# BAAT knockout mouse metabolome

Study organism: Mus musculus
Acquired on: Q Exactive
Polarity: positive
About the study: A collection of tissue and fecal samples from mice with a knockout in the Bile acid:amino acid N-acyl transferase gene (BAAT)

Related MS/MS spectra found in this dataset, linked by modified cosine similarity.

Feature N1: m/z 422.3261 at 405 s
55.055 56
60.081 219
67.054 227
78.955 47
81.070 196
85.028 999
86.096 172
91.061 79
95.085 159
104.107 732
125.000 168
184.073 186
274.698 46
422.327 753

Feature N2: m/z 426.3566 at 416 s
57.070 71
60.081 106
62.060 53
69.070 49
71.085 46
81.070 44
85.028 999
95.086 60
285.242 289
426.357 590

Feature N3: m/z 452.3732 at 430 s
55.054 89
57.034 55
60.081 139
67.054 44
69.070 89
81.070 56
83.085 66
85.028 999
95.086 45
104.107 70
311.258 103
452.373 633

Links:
N3 - N2: 26.017 (+C2H2)
N3 - N1: 30.047 (+C2H6)

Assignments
N2: CAR 18:1, C25H47NO4, [M+H]+; acylcarnitine by its class-specific fragments.
N3: Ion formula C27H50NO4+; adduct and structure open. Class: Fatty Acyls. Estimated probability 1.00.
N1: Ion formula C25H44NO4+; adduct and structure open.
